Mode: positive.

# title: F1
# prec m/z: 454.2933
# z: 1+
[454.2919, 52] [C21H45NO7P+ precursor],
[437.2859, 5],
[436.2826, 23] [C21H43NO6P+ (loss of H2O)],
[393.2404, 7] [C19H38O6P+ (loss of C2H7NO)],
[314.2770, 21],
[313.2739, 100] [C19H37O3+],
[282.2803, 11] [C18H36NO+],
[216.0639, 6]
Annotation: C21H44NO7P, seen as [M+H]+: LPE 16:0. Branching and the place of the chain on the backbone are not determined. Belongs to lysophosphatidylethanolamine. Retention 5.8 min.

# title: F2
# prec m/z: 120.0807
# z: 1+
[120.0816, 100] [C8H10N+ precursor],
[104.0606, 2],
[103.0542, 12] [C8H7+ (loss of NH3)],
[93.0661, 2],
[78.9818, 2]
Annotation: Composition C8H10N+; not identified further. (p = 1.00). Retention 0.7 min.

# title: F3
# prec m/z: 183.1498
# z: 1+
[183.1512, 43],
[164.0697, 5],
[159.9688, 10],
[157.1449, 9],
[156.1388, 100] [C9H18NO+ (loss of HCN)],
[142.9596, 3],
[93.0702, 4] [C7H9+ (loss of C3H10N2O)],
[85.0638, 5] [C5H9O+ (loss of C5H10N2)]
Annotation: C10H19N2O+; most likely C10H18N2O as [M+H]+. No structure assigned. (p = 0.97). Retention 3.2 min.

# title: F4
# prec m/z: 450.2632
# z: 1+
[450.2629, 80] [C21H41NO7P+ precursor],
[446.2028, 15],
[444.1541, 56],
[432.2543, 22],
[426.1436, 36],
[423.1717, 19],
[421.1323, 25],
[405.1604, 29],
[403.1227, 12],
[381.4501, 12],
[310.2473, 12],
[309.2415, 100] [C19H33O3+],
[298.1203, 13],
[219.1847, 11],
[198.0546, 11] [C12H8NO2+],
[191.0155, 16],
[188.1080, 13],
[129.1047, 13]
Annotation: lysophosphatidylethanolamine; LPE 16:2; C21H40NO7P; [M+H]+. Retention 5.2 min.

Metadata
Organism: Homo sapiens
Acquired on: maXis
Study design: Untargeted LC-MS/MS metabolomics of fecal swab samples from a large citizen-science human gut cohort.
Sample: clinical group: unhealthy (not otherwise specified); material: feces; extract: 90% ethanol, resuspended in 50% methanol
Dataset: AmericanGut3K dataset
Accession: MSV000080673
